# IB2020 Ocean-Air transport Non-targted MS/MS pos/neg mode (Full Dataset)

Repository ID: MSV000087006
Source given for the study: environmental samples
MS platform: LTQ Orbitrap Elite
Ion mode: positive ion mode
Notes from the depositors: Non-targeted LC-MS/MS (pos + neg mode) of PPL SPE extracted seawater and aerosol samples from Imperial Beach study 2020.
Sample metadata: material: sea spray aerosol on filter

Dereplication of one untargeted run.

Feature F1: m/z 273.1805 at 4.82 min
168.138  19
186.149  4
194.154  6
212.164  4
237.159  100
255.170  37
C13H25N2O4+; most likely C13H24N2O4 as [M+H]+. No structure assigned. Class: Fatty Acyls. (p = 0.87).
Fragment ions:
168.138: C10H18NO+
186.149: C10H20NO2+
194.154: C12H20NO+
212.164: C12H22NO2+
237.159: C13H21N2O2+
255.170: C13H23N2O3+

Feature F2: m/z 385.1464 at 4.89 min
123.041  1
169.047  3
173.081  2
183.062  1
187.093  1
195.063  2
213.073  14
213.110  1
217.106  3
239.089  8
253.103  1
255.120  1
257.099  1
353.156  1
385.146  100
C16H26NaO9+; most likely C16H26O9 as [M+Na]+. No structure assigned. Class: Carboxylic acids and derivatives. (p = 0.98).
Candidates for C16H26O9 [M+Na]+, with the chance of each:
O=C(O)CCCCC(=O)OCCOC(=O)CCCCC(=O)OCCO (in silico) (0.19)
none of these (0.81)
Fragment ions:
169.047: C6H10NaO4+
173.081: C8H13O4+
183.062: C7H12NaO4+
195.063: C8H12NaO4+
213.073: C8H14NaO5+
217.106: C10H17O5+
239.089: C10H16NaO5+
255.120: C11H20NaO5+
257.099: C10H18NaO6+
385.146: precursor

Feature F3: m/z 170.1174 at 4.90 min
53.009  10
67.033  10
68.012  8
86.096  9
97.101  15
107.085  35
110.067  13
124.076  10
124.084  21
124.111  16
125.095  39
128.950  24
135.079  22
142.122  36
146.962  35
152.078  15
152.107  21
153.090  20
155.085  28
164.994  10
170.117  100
Composition C9H16NO2+; not identified further. (p = 0.99).
Fragment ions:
68.012: C3H2NO+
86.096: C5H12N+
97.101: C7H13+
107.085: C8H11+
124.076: C7H10NO+
124.111: C8H14N+
125.095: C8H13O+
135.079: C9H11O+
142.122: C8H16NO+
152.107: C9H14NO+
153.090: C9H13O2+
170.117: precursor

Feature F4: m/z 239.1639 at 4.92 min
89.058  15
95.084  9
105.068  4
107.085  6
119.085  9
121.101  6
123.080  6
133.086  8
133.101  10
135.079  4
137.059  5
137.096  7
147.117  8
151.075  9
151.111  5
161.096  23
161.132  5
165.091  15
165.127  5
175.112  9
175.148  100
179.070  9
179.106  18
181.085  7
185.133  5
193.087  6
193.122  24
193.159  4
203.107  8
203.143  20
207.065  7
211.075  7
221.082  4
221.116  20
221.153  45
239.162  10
Composition C14H23O3+; not identified further. (p = 0.99).
Fragment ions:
107.085: C8H11+
119.085: C9H11+
121.101: C9H13+
123.080: C8H11O+
133.101: C10H13+
137.059: C8H9O2+
137.096: C9H13O+
147.117: C11H15+
151.075: C9H11O2+
151.111: C10H15O+
161.096: C11H13O+
161.132: C12H17+
165.091: C10H13O2+
165.127: C11H17O+
175.112: C12H15O+
175.148: C13H19+
179.106: C11H15O2+
181.085: C10H13O3+
185.133: C14H17+
193.122: C12H17O2+
193.159: C13H21O+
203.143: C14H19O+
221.153: C14H21O2+
239.162: precursor

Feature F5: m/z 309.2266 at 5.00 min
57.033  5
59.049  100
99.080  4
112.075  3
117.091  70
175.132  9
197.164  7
Composition C15H33O6+; not identified further. (p = 1.00).
Fragment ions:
57.033: C3H5O+
59.049: C3H7O+
117.091: C6H13O2+
175.132: C9H19O3+

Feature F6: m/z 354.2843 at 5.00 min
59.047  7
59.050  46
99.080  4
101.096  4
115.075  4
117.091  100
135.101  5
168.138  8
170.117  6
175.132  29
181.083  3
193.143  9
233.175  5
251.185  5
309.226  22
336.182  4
C17H40NO6+; most likely C17H36O6 as [M+NH4]+. No structure assigned. Class: Organooxygen compounds. (p = 0.93).
Candidates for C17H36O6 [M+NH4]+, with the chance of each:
CCOCC(C)OCC(C)OCC(C)OCC(C)OCC(C)O (0.19)
CCOC(C)COC(C)COC(C)COC(C)COC(C)CO (0.14)
none of these (0.67)
Fragment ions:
59.050: C3H7O+
115.075: C6H11O2+
117.091: C6H13O2+
135.101: C6H15O3+
168.138: C10H18NO+
170.117: C9H16NO2+
175.132: C9H19O3+
193.143: C9H21O4+
251.185: C12H27O5+
309.226: C15H33O6+

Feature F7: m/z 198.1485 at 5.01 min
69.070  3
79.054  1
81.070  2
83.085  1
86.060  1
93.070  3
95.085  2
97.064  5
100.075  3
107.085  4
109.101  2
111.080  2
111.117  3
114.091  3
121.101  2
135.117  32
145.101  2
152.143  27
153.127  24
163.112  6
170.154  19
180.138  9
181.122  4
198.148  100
Composition C11H20NO2+; not identified further. (p = 1.00).
Fragment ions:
69.070: C5H9+
81.070: C6H9+
83.085: C6H11+
93.070: C7H9+
95.085: C7H11+
97.064: C6H9O+
100.075: C5H10NO+
107.085: C8H11+
109.101: C8H13+
111.080: C7H11O+
111.117: C8H15+
114.091: C6H12NO+
121.101: C9H13+
135.117: C10H15+
145.101: C11H13+
152.143: C10H18N+
153.127: C10H17O+
163.112: C11H15O+
170.154: C10H20NO+
180.138: C11H18NO+
181.122: C11H17O2+
198.148: precursor

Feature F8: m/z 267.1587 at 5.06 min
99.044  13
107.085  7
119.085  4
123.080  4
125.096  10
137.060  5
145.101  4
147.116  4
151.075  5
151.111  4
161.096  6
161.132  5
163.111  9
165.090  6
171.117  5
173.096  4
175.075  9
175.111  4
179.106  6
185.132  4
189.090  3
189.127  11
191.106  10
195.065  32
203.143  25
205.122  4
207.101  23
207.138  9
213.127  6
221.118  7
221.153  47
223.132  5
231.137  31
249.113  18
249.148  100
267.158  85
C15H23O4+; most likely C15H22O4 as [M+H]+. No structure assigned. (p = 0.79).
Candidates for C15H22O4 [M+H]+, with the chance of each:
CC1=COC2OC3(C)CCC4C(C)CCC1C24OO3 (0.21)
Deoxyartemisinin, CC1CCC2C(C)C(=O)OC3OC4(C)CCC1C32O4 (0.03)
none of these (0.76)
Fragment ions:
99.044: C5H7O2+
107.085: C8H11+
123.080: C8H11O+
125.096: C8H13O+
137.060: C8H9O2+
145.101: C11H13+
151.075: C9H11O2+
161.096: C11H13O+
161.132: C12H17+
163.111: C11H15O+
165.090: C10H13O2+
171.117: C13H15+
173.096: C12H13O+
179.106: C11H15O2+
189.127: C13H17O+
191.106: C12H15O2+
195.065: C10H11O4+
203.143: C14H19O+
205.122: C13H17O2+
207.101: C12H15O3+
207.138: C13H19O2+
213.127: C15H17O+
221.153: C14H21O2+
223.132: C13H19O3+
231.137: C15H19O2+
249.148: C15H21O3+
267.158: precursor
